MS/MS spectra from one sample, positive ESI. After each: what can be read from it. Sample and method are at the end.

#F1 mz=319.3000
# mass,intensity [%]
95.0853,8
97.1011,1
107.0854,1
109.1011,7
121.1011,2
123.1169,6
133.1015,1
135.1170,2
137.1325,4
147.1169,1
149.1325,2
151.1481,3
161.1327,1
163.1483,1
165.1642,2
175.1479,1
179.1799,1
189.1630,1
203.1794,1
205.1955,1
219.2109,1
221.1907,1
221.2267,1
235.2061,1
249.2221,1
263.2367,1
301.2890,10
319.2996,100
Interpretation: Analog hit: FA 20:2 | [M+H-H2O]+ | delta +28.0313 | +C2H4. Ion formula C22H39O+. Probably C2H4 more (chain two carbons longer, or two methyls); the site is not known. Treat the relationship as a lead only. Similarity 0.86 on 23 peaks. tR 12.0 min.
Peak formulas, by exact mass: 95.0853 C7H11+; 97.1011 C7H13+; 107.0854 C8H11+; 109.1011 C8H13+; 121.1011 C9H13+ loss of C13H26O; 123.1169 C9H15+ loss of C13H24O; 133.1015 C10H13+ loss of C12H26O; 135.1170 C10H15+ loss of C12H24O; 137.1325 C10H17+ loss of C12H22O; 147.1169 C11H15+ loss of C11H24O; 149.1325 C11H17+ loss of C11H22O; 151.1481 C11H19+ loss of C11H20O; 161.1327 C12H17+ loss of C10H22O; 163.1483 C12H19+ loss of C10H20O; 165.1642 C12H21+ loss of C10H18O; 175.1479 C13H19+ loss of C9H20O; 179.1799 C13H23+ loss of C9H16O; 189.1630 C14H21+ loss of C8H18O; 203.1794 C15H23+ loss of C7H16O; 205.1955 C15H25+ loss of C7H14O; 219.2109 C16H27+ loss of C6H12O; 221.2267 C16H29+ loss of C6H10O; 301.2890 C22H37+ loss of H2O; 319.2996 C22H39O+ precursor

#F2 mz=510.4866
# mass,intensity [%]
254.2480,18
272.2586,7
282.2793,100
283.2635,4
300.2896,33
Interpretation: C32H64NO3+; most likely C32H63NO3 as [M+H]+. No structure assigned. Likely class: Fatty Acyls. Confidence 0.98. tR 20.6 min.
Candidates for C32H63NO3 [M+H]+, with the chance of each: 0.24 2-(hexadecanoylamino)ethyl tetradecanoate, CCCCCCCCCCCCCCCC(=O)NCCOC(=O)CCCCCCCCCCCCC; 0.06 N-(2-hydroxyethyl)-N-tetradecanoylhexadecanamide, CCCCCCCCCCCCCCCC(=O)N(CCO)C(=O)CCCCCCCCCCCCC; 0.03 CCCCCCCCCCCCCCCC(=O)OCCNC(=O)CCCCCCCCCCCCC (in silico); 0.67 not listed
Peak formulas, by exact mass: 254.2480 C16H32NO+; 272.2586 C16H34NO2+; 282.2793 C18H36NO+; 300.2896 C18H38NO2+

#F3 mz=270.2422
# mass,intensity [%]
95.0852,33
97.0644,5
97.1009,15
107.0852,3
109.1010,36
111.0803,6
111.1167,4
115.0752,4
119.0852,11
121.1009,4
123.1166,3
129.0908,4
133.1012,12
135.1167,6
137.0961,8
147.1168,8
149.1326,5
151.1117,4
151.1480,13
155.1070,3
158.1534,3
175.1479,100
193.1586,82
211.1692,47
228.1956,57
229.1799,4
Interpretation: Ion formula C16H32NO2+; adduct and structure open. Confidence 0.99. tR 9.8 min.
Peak formulas, by exact mass: 95.0852 C7H11+ loss of C9H21NO2; 97.0644 C6H9O+ loss of C10H23NO; 97.1009 C7H13+ loss of C9H19NO2; 109.1010 C8H13+ loss of C8H19NO2; 111.0803 C7H11O+ loss of C9H21NO; 111.1167 C8H15+ loss of C8H17NO2; 119.0852 C9H11+ loss of C7H21NO2; 129.0908 C7H13O2+ loss of C9H19N; 133.1012 C10H13+ loss of C6H19NO2; 135.1167 C10H15+ loss of C6H17NO2; 137.0961 C9H13O+ loss of C7H19NO; 147.1168 C11H15+ loss of C5H17NO2; 151.1480 C11H19+ loss of C5H13NO2; 175.1479 C13H19+ loss of C3H13NO2; 193.1586 C13H21O+ loss of C3H11NO; 211.1692 C13H23O2+ loss of C3H9N; 228.1956 C13H26NO2+ loss of C3H6

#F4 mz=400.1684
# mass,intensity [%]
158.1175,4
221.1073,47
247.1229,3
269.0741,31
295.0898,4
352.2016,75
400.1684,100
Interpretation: Quetiapine Sulfoxide, C21H25N3O3S, [M+H]+, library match (level 2). SMILES O=S1c2ccccc2N=C(N2CCN(CCOCCO)CC2)c2ccccc21. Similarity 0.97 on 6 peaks. tR 2.9 min.
Peak formulas, by exact mass: 158.1175 C8H16NO2+; 221.1073 C15H13N2+ loss of C6H13NO3S; 247.1229 C17H15N2+ loss of C4H11NO3S; 269.0741 C15H13N2OS+ loss of C6H13NO2; 295.0898 C17H15N2OS+ loss of C4H11NO2; 352.2016 C21H26N3O2+ loss of OS; 400.1684 C21H26N3O3S+ precursor

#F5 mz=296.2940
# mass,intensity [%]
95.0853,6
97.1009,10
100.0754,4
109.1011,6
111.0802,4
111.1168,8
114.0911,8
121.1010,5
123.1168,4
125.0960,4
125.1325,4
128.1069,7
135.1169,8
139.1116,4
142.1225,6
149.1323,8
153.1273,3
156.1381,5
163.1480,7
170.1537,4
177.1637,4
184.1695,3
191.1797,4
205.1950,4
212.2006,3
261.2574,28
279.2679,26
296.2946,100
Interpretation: Ion formula C19H38NO+; adduct and structure open. Confidence 1.00. tR 13.9 min.
Peak formulas, by exact mass: 95.0853 C7H11+; 97.1009 C7H13+ loss of C12H25NO; 100.0754 C5H10NO+ loss of C14H28; 109.1011 C8H13+ loss of C11H25NO; 111.0802 C7H11O+ loss of C12H27N; 111.1168 C8H15+ loss of C11H23NO; 114.0911 C6H12NO+ loss of C13H26; 121.1010 C9H13+ loss of C10H25NO; 123.1168 C9H15+ loss of C10H23NO; 125.0960 C8H13O+ loss of C11H25N; 125.1325 C9H17+ loss of C10H21NO; 128.1069 C7H14NO+ loss of C12H24; 135.1169 C10H15+ loss of C9H23NO; 139.1116 C9H15O+ loss of C10H23N; 142.1225 C8H16NO+ loss of C11H22; 149.1323 C11H17+ loss of C8H21NO; 153.1273 C10H17O+ loss of C9H21N; 156.1381 C9H18NO+ loss of C10H20; 170.1537 C10H20NO+ loss of C9H18; 184.1695 C11H22NO+ loss of C8H16; 212.2006 C13H26NO+ loss of C6H12; 261.2574 C19H33+ loss of H2O + NH3; 279.2679 C19H35O+ loss of NH3; 296.2946 C19H38NO+ precursor

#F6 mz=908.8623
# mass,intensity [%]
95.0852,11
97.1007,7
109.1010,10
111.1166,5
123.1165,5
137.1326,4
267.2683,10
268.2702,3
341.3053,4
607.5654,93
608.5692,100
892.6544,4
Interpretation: Lipid: TG 54:0 (C57H110O6, [M+NH4]+). tR 29.8 min.
Peak formulas, by exact mass: 95.0852 C7H11+; 97.1007 C7H13+; 109.1010 C8H13+; 111.1166 C8H15+; 123.1165 C9H15+; 267.2683 C18H35O+; 607.5654 C39H75O4+

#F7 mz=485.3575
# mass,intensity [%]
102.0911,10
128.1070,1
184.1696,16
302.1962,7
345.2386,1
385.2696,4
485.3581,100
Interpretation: Ion formula C26H49N2O6+; adduct and structure open. Likely class: Piperidines. Confidence 1.00. tR 3.3 min.
Peak formulas, by exact mass: 102.0911 C5H12NO+; 184.1696 C11H22NO+; 302.1962 C15H28NO5+ loss of C11H21NO; 345.2386 C17H33N2O5+ loss of C9H16O; 385.2696 C20H37N2O5+ loss of C6H12O; 485.3581 C26H49N2O6+ precursor

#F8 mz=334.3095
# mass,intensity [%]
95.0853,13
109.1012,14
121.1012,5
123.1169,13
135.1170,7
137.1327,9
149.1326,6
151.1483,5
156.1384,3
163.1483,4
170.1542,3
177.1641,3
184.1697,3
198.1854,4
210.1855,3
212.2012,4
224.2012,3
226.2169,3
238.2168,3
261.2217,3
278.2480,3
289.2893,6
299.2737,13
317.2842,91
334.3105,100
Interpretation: Ion formula C22H40NO+; adduct and structure open. Confidence 1.00. tR 10.5 min.
Peak formulas, by exact mass: 95.0853 C7H11+; 109.1012 C8H13+; 121.1012 C9H13+; 123.1169 C9H15+; 135.1170 C10H15+ loss of C12H25NO; 137.1327 C10H17+ loss of C12H23NO; 149.1326 C11H17+ loss of C11H23NO; 151.1483 C11H19+ loss of C11H21NO; 163.1483 C12H19+ loss of C10H21NO; 198.1854 C12H24NO+ loss of C10H16; 289.2893 C21H37+ loss of CH3NO; 299.2737 C22H35+ loss of H2O + NH3; 317.2842 C22H37O+ loss of NH3; 334.3105 C22H40NO+ precursor

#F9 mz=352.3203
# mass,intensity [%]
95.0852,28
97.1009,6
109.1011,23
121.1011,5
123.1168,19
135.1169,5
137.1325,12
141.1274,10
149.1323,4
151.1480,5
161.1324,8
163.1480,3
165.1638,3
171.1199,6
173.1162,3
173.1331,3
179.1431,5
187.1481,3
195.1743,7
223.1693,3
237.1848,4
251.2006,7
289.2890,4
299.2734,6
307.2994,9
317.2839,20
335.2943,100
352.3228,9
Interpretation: Ion formula C22H42NO2+; adduct and structure open. Confidence 0.99. tR 7.8 min.
Peak formulas, by exact mass: 95.0852 C7H11+; 97.1009 C7H13+; 109.1011 C8H13+; 121.1011 C9H13+; 123.1168 C9H15+; 135.1169 C10H15+; 137.1325 C10H17+; 141.1274 C9H17O+; 151.1480 C11H19+; 161.1324 C12H17+ loss of C10H25NO2; 179.1431 C12H19O+ loss of C10H23NO; 195.1743 C13H23O+ loss of C9H19NO; 251.2006 C16H27O2+ loss of C6H15N; 299.2734 C22H35+ loss of 2 H2O + NH3; 307.2994 C21H39O+ loss of CH3NO; 317.2839 C22H37O+ loss of H2O + NH3; 335.2943 C22H39O2+ loss of NH3; 352.3228 C22H42NO2+ precursor

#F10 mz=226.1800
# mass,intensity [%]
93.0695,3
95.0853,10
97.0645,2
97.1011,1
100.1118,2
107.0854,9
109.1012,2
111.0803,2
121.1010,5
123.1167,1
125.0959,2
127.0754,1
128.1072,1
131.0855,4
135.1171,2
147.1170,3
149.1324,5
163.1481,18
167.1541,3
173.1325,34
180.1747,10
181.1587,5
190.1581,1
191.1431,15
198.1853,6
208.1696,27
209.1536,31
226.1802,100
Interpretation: Ion formula C13H24NO2+; adduct and structure open. Confidence 1.00. tR 9.8 min.
Peak formulas, by exact mass: 93.0695 C7H9+ loss of C6H15NO2; 95.0853 C7H11+ loss of C6H13NO2; 97.0645 C6H9O+ loss of C7H15NO; 100.1118 C6H14N+ loss of C7H10O2; 107.0854 C8H11+ loss of C5H13NO2; 109.1012 C8H13+ loss of C5H11NO2; 111.0803 C7H11O+ loss of C6H13NO; 121.1010 C9H13+ loss of C4H11NO2; 123.1167 C9H15+ loss of C4H9NO2; 125.0959 C8H13O+ loss of C5H11NO; 131.0855 C10H11+ loss of C3H13NO2; 135.1171 C10H15+ loss of C3H9NO2; 147.1170 C11H15+ loss of C2H9NO2; 149.1324 C11H17+ loss of C2H7NO2; 163.1481 C12H19+ loss of CH5NO2; 173.1325 C13H17+ loss of 2 H2O + NH3; 180.1747 C12H22N+ loss of CH2O2; 181.1587 C12H21O+ loss of CH3NO; 191.1431 C13H19O+ loss of H2O + NH3; 198.1853 C12H24NO+ loss of CO; 208.1696 C13H22NO+ loss of H2O; 209.1536 C13H21O2+ loss of NH3; 226.1802 C13H24NO2+ precursor

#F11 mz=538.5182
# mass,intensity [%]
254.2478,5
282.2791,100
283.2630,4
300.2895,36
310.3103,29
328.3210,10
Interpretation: C34H68NO3+; most likely C34H67NO3 as [M+H]+. No structure assigned. Likely class: Fatty Acyls. Confidence 0.98. tR 22.2 min.
Candidates for C34H67NO3 [M+H]+, with the chance of each: 0.25 2-(hexadecanoylamino)ethyl hexadecanoate, CCCCCCCCCCCCCCCC(=O)NCCOC(=O)CCCCCCCCCCCCCCC; 0.06 N-hexadecanoyl-N-(2-hydroxyethyl)hexadecanamide, CCCCCCCCCCCCCCCC(=O)N(CCO)C(=O)CCCCCCCCCCCCCCC; 0.69 not listed
Peak formulas, by exact mass: 254.2478 C16H32NO+; 282.2791 C18H36NO+; 283.2630 C18H35O2+; 300.2895 C18H38NO2+; 310.3103 C20H40NO+; 328.3210 C20H42NO2+

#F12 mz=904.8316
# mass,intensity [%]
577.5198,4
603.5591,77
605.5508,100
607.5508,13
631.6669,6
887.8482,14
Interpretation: Ion formula C57H110NO6+; adduct and structure open. Likely class: Glycerolipids. Confidence 1.00. tR 28.6 min.
Peak formulas, by exact mass: 603.5591 C39H73NO3+•; 605.5508 C39H73O4+

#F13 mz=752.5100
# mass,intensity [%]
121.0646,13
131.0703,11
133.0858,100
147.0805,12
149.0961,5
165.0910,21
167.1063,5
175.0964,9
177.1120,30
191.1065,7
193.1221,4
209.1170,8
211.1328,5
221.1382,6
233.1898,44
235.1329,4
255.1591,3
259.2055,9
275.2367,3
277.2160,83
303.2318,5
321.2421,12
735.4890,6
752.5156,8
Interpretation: C38H74NO13+; most likely C38H70O13 as [M+NH4]+. No structure assigned. Confidence 0.98. tR 5.5 min.
Candidates for C38H70O13 [M+NH4]+, with the chance of each: 0.48 CC(C)(C)CC(C)(C)c1ccc(OCCOCCOCCOCCOCCOCCOCCOCCOCCOCCOCCOCCO)cc1; 0.12 CCCCCCCCc1ccc(OCCOCCOCCOCCOCCOCCOCCOCCOCCOCCOCCOCCO)cc1; 0.40 not listed
Peak formulas, by exact mass: 121.0646 C8H9O+; 131.0703 C6H11O3+; 133.0858 C6H13O3+; 147.0805 C10H11O+; 149.0961 C10H13O+; 165.0910 C10H13O2+; 167.1063 C10H15O2+; 175.0964 C8H15O4+; 177.1120 C8H17O4+; 191.1065 C12H15O2+; 193.1221 C12H17O2+; 209.1170 C12H17O3+; 211.1328 C12H19O3+; 221.1382 C10H21O5+; 233.1898 C16H25O+; 259.2055 C18H27O+; 277.2160 C18H29O2+; 303.2318 C20H31O2+; 321.2421 C20H33O3+; 735.4890 C38H71O13+ loss of NH3; 752.5156 C38H74NO13+ precursor

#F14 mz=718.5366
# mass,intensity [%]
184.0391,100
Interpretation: Ion formula C39H77NO8P+; adduct and structure open. Confidence 0.94. tR 17.7 min.
Peak formulas, by exact mass: 184.0391 C11H6NO2+

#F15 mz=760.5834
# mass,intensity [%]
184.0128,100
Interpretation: Ion formula C42H83NO8P+; adduct and structure open. Likely class: Glycerophospholipids. Confidence 1.00. tR 20.9 min.

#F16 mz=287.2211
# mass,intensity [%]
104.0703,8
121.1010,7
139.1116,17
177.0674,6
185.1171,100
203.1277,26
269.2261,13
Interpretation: C16H31O4+; most likely C16H30O4 as [M+H]+. No structure assigned. Likely class: Fatty Acyls. Confidence 0.99. tR 6.8 min.
Candidates for C16H30O4 [M+H]+, with the chance of each: 0.24 Diisopropyl sebacate, CC(C)OC(=O)CCCCCCCCC(=O)OC(C)C; 0.76 not listed
Peak formulas, by exact mass: 121.1010 C9H13+ loss of C7H18O4; 139.1116 C9H15O+ loss of C7H16O3; 185.1171 C10H17O3+ loss of C6H14O; 203.1277 C10H19O4+ loss of C6H12

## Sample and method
Mass spectrometer: LTQ Velos ETD
Run type: pooled QC
Method: lipidomics LC-MS/MS positive mode
Project: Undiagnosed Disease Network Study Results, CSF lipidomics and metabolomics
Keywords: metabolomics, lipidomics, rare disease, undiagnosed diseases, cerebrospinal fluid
